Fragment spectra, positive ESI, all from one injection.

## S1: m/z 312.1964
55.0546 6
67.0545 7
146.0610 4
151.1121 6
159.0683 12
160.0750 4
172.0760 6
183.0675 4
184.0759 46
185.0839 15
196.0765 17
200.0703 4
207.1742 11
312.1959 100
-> C20H26NO2+ fits the precursor and fragments; [M+H]+ of C20H25NO2. Structure not assigned. Observed at 6.9 min.
Annotated peaks: 312.1959 = C20H26NO2+ (precursor) | 207.1742 = C14H23O+ | 200.0703 = C12H10NO2+ | 196.0765 = C13H10NO+ | 185.0839 = C12H11NO+• | 184.0759 = C12H10NO+ | 172.0760 = C11H10NO+ | 160.0750 = C10H10NO+ | 159.0683 = C10H9NO+• | 151.1121 = C10H15O+ | 146.0610 = C9H8NO+ | 67.0545 = C5H7+ | 55.0546 = C4H7+

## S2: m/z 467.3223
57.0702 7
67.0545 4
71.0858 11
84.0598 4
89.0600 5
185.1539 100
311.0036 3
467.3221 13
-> The ion is C23H47O9+. Another ion of the same compound would help confirm this. Estimated probability 0.94. Observed at 7.0 min.
Annotated peaks: 467.3221 = C23H47O9+ (precursor) | 185.1539 = C11H21O2+ | 89.0600 = C4H9O2+ | 71.0858 = C5H11+ | 57.0702 = C4H9+

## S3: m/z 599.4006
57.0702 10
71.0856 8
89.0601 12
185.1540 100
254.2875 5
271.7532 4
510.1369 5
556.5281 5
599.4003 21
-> Ion C29H59O12+, likely [M+H]+ of C29H58O12; structure open. Likely class: Fatty Acyls. Estimated probability 0.96. Observed at 7.0 min.
Structure candidates for C29H58O12 [M+H]+, most likely first: CCCCCCCCC(=O)OCCOCCOCCOCCOCCOCCOCCOCCOCCOCCO, p=0.49 | something else, p=0.51
Annotated peaks: 599.4003 = C29H59O12+ (precursor) | 185.1540 = C11H21O2+ | 89.0601 = C4H9O2+ | 71.0856 = C5H11+ | 57.0702 = C4H9+

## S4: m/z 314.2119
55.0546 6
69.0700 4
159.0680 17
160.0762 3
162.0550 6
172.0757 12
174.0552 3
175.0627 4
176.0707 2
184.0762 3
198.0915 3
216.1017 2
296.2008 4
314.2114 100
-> Ion C20H28NO2+, likely [M+H]+ of C20H27NO2; structure open. Likely class: Quinolines and derivatives. Estimated probability 0.90. Observed at 7.0 min.
Structure candidates for C20H27NO2 [M+H]+, most likely first: 2-((Z)-undec-4'-enyl)-4-hydroxyquinoline N-oxide, CCCCCCC=CCCCc1cc(O)c2ccccc2[n+]1[O-], p=0.30 | something else, p=0.70
Annotated peaks: 314.2114 = C20H28NO2+ (precursor) | 296.2008 = C20H26NO+ (H2O lost) | 216.1017 = C13H14NO2+ (C7H14 lost) | 198.0915 = C13H12NO+ | 184.0762 = C12H10NO+ | 176.0707 = C10H10NO2+ | 175.0627 = C10H9NO2+• | 174.0552 = C10H8NO2+ | 172.0757 = C11H10NO+ | 162.0550 = C9H8NO2+ | 160.0762 = C10H10NO+ | 159.0680 = C10H9NO+• | 69.0700 = C5H9+ | 55.0546 = C4H7+

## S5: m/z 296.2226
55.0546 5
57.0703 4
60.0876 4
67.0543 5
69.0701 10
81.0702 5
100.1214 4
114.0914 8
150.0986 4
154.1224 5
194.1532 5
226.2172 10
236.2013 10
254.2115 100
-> The ion is C17H30NO3+. Estimated probability 0.99. Observed at 7.1 min.
Annotated peaks: 254.2115 = C15H28NO2+ (C2H2O lost) | 236.2013 = C15H26NO+ (C2H4O2 lost) | 226.2172 = C14H28NO+ (C3H2O2 lost) | 194.1532 = C12H20NO+ | 154.1224 = C9H16NO+ | 114.0914 = C6H12NO+ | 81.0702 = C6H9+ | 69.0701 = C5H9+ | 67.0543 = C5H7+ | 57.0703 = C4H9+ | 55.0546 = C4H7+

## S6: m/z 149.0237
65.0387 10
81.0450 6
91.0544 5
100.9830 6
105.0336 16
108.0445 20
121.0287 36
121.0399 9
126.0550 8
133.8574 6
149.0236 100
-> The ion is C8H5O3+. Estimated probability 1.00. Observed at 7.1 min.
Annotated peaks: 149.0236 = C8H5O3+ (precursor) | 121.0287 = C7H5O2+ (CO lost) | 105.0336 = C7H5O+ (CO2 lost) | 65.0387 = C5H5+ (C3O3 lost)

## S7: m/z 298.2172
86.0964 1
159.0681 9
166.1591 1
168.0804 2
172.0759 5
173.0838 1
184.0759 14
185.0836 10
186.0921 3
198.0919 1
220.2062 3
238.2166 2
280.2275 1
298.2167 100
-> C20H28NO+ fits the precursor and fragments; [M+H]+ of C20H27NO. Structure not assigned. Observed at 7.2 min.
Annotated peaks: 298.2167 = C20H28NO+ (precursor) | 198.0919 = C13H12NO+ | 186.0921 = C12H12NO+ | 185.0836 = C12H11NO+• | 184.0759 = C12H10NO+ | 172.0759 = C11H10NO+ | 168.0804 = C12H10N+ | 166.1591 = C11H20N+ | 159.0681 = C10H9NO+• | 86.0964 = C5H12N+

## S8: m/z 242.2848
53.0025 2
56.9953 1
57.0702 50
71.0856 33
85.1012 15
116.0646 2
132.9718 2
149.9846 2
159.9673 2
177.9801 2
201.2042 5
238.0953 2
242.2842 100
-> The ion is C16H36N+. Likely class: Organonitrogen compounds. Estimated probability 1.00. Observed at 7.2 min.
Annotated peaks: 242.2842 = C16H36N+ (precursor) | 85.1012 = C6H13+ | 71.0856 = C5H11+ | 57.0702 = C4H9+

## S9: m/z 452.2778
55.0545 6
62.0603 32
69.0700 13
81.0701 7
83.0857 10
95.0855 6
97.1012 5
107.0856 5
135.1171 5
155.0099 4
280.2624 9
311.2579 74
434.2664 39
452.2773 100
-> Lipid: LPE 16:1 (C21H42NO7P, [M+H]+). The chain is known only by its carbons and double bonds. Observed at 7.2 min.
Annotated peaks: 452.2773 = C21H43NO7P+ (precursor) | 434.2664 = C21H41NO6P+ (H2O lost) | 311.2579 = C19H35O3+ | 280.2624 = C18H34NO+ | 155.0099 = C3H8O5P+ | 135.1171 = C10H15+ | 107.0856 = C8H11+ | 97.1012 = C7H13+ | 95.0855 = C7H11+ | 83.0857 = C6H11+ | 81.0701 = C6H9+ | 69.0700 = C5H9+ | 62.0603 = C2H8NO+ | 55.0545 = C4H7+

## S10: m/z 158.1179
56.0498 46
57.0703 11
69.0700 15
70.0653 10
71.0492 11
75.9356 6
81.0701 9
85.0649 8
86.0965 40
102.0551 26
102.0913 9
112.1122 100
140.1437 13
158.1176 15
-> Ion C8H16NO2+, likely [M+H]+ of C8H15NO2; structure open. Likely class: Carboxylic acids and derivatives. Estimated probability 0.80. Observed at 7.3 min.
Annotated peaks: 158.1176 = C8H16NO2+ (precursor) | 112.1122 = C7H14N+ (CH2O2 lost) | 102.0913 = C5H12NO+ (C3H4O lost) | 102.0551 = C4H8NO2+ (C4H8 lost) | 86.0965 = C5H12N+ (C3H4O2 lost) | 85.0649 = C5H9O+ (C3H7NO lost) | 81.0701 = C6H9+ (C2H7NO2 lost) | 71.0492 = C4H7O+ (C4H9NO lost) | 70.0653 = C4H8N+ (C4H8O2 lost) | 69.0700 = C5H9+ (C3H7NO2 lost) | 57.0703 = C4H9+ | 56.0498 = C3H6N+

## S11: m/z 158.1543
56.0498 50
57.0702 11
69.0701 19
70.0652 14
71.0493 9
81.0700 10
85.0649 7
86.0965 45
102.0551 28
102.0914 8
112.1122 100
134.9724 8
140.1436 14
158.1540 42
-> Ion C9H20NO+, likely [M+H]+ of C9H19NO; structure open. Estimated probability 0.98. Observed at 7.3 min.
Annotated peaks: 158.1540 = C9H20NO+ (precursor) | 140.1436 = C9H18N+ (H2O lost) | 112.1122 = C7H14N+ (C2H6O lost) | 102.0914 = C5H12NO+ (C4H8 lost) | 86.0965 = C5H12N+ (C4H8O lost) | 85.0649 = C5H9O+ (C4H11N lost) | 81.0700 = C6H9+ (C3H11NO lost) | 71.0493 = C4H7O+ (C5H13N lost) | 70.0652 = C4H8N+ (C5H12O lost) | 69.0701 = C5H9+ (C4H11NO lost) | 57.0702 = C4H9+ | 56.0498 = C3H6N+

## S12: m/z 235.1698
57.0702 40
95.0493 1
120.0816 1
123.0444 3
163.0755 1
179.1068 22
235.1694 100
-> The ion is C15H23O2+. Estimated probability 1.00. Observed at 7.3 min.
Annotated peaks: 235.1694 = C15H23O2+ (precursor) | 179.1068 = C11H15O2+ (C4H8 lost) | 123.0444 = C7H7O2+ | 57.0702 = C4H9+

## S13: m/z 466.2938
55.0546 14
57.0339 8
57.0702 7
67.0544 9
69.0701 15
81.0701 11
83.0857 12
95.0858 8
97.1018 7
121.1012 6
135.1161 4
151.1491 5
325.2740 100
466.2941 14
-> [M+H]+ of LPE 17:1, C22H44NO7P (rule-based lipid annotation). The chain is known only by its carbons and double bonds. Observed at 7.4 min.
Annotated peaks: 466.2941 = C22H45NO7P+ (precursor) | 325.2740 = C20H37O3+ | 151.1491 = C11H19+ | 121.1012 = C9H13+ | 97.1018 = C7H13+ | 95.0858 = C7H11+ | 83.0857 = C6H11+ | 81.0701 = C6H9+ | 69.0701 = C5H9+ | 67.0544 = C5H7+ | 57.0702 = C4H9+ | 57.0339 = C3H5O+ | 55.0546 = C4H7+

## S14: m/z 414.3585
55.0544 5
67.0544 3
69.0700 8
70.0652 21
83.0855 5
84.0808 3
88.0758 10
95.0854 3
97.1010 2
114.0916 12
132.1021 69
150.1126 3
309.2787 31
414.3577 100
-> The ion is C24H48NO4+. Likely class: Fatty Acyls. Estimated probability 1.00. Observed at 7.4 min.
Annotated peaks: 414.3577 = C24H48NO4+ (precursor) | 309.2787 = C20H37O2+ | 150.1126 = C6H16NO3+ | 132.1021 = C6H14NO2+ | 114.0916 = C6H12NO+ | 95.0854 = C7H11+ | 88.0758 = C4H10NO+ | 83.0855 = C6H11+ | 70.0652 = C4H8N+ | 69.0700 = C5H9+ | 55.0544 = C4H7+

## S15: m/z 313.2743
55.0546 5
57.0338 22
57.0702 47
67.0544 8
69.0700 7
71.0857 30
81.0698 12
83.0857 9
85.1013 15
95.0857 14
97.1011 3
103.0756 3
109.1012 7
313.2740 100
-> The ion is C19H37O3+. Likely class: Glycerolipids. Possibly formed in the source. Estimated probability 1.00. Observed at 7.5 min.
Annotated peaks: 313.2740 = C19H37O3+ (precursor) | 109.1012 = C8H13+ | 103.0756 = C5H11O2+ | 97.1011 = C7H13+ | 95.0857 = C7H11+ | 85.1013 = C6H13+ | 83.0857 = C6H11+ | 81.0698 = C6H9+ | 71.0857 = C5H11+ | 69.0700 = C5H9+ | 67.0544 = C5H7+ | 57.0702 = C4H9+ | 57.0338 = C3H5O+ | 55.0546 = C4H7+

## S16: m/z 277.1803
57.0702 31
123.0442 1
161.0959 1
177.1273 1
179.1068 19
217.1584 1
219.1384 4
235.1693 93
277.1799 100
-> The ion is C17H25O3+. Estimated probability 0.99. Observed at 7.5 min.
Annotated peaks: 277.1799 = C17H25O3+ (precursor) | 235.1693 = C15H23O2+ (C2H2O lost) | 219.1384 = C14H19O2+ (C3H6O lost) | 179.1068 = C11H15O2+ (C6H10O lost) | 57.0702 = C4H9+

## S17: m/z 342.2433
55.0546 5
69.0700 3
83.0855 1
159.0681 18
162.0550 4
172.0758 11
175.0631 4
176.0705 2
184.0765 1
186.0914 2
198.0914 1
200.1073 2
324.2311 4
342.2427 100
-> The ion is C22H32NO2+. Likely class: Quinolines and derivatives. Estimated probability 1.00. Observed at 7.5 min.
Annotated peaks: 342.2427 = C22H32NO2+ (precursor) | 324.2311 = C22H30NO+ (H2O lost) | 200.1073 = C13H14NO+ | 198.0914 = C13H12NO+ | 186.0914 = C12H12NO+ | 184.0765 = C12H10NO+ | 176.0705 = C10H10NO2+ | 175.0631 = C10H9NO2+• | 172.0758 = C11H10NO+ | 162.0550 = C9H8NO2+ | 159.0681 = C10H9NO+• | 83.0855 = C6H11+ | 69.0700 = C5H9+ | 55.0546 = C4H7+

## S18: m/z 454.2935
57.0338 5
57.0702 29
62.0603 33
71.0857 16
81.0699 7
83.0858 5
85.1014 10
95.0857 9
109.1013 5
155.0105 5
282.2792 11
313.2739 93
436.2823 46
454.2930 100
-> Lipid: LPE 16:0 (C21H44NO7P, [M+H]+). The spectrum gives chain length, not branching or attachment site. Observed at 7.6 min.
Annotated peaks: 454.2930 = C21H45NO7P+ (precursor) | 436.2823 = C21H43NO6P+ (H2O lost) | 313.2739 = C19H37O3+ | 282.2792 = C18H36NO+ | 155.0105 = C3H8O5P+ | 109.1013 = C8H13+ | 95.0857 = C7H11+ | 85.1014 = C6H13+ | 83.0858 = C6H11+ | 81.0699 = C6H9+ | 71.0857 = C5H11+ | 62.0603 = C2H8NO+ | 57.0702 = C4H9+ | 57.0338 = C3H5O+

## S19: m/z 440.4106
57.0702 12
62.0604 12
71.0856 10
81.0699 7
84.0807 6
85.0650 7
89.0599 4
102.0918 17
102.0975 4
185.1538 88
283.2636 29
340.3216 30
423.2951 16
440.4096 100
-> Ion formula probably C27H54NO3+. Estimated probability 0.79. Observed at 7.6 min.
Annotated peaks: 440.4096 = C27H54NO3+ (precursor) | 340.3216 = C21H42NO2+ | 283.2636 = C18H35O2+ | 185.1538 = C11H21O2+ | 102.0918 = C5H12NO+ | 85.0650 = C5H9O+ | 84.0807 = C5H10N+ | 81.0699 = C6H9+ | 71.0856 = C5H11+ | 62.0604 = C2H8NO+ | 57.0702 = C4H9+

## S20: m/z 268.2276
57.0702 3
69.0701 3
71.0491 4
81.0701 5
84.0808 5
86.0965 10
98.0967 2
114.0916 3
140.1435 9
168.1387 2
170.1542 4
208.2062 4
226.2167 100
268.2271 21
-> The ion is C16H30NO2+. Estimated probability 0.95. Observed at 7.6 min.
Annotated peaks: 268.2271 = C16H30NO2+ (precursor) | 226.2167 = C14H28NO+ (C2H2O lost) | 170.1542 = C10H20NO+ (C6H10O lost) | 140.1435 = C9H18N+ | 86.0965 = C5H12N+ | 84.0808 = C5H10N+ | 81.0701 = C6H9+

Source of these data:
Source: Pseudomonas aeruginosa
Acquired on: Q Exactive
Extract: ethyl acetate then methanol
Health: cystic fibrosis clinical isolate
Material: culture
Medium: Lysogeny Broth (LB)
Strain: isolate VVP68
Data set: P aeruginosa specialized metabolome
MassIVE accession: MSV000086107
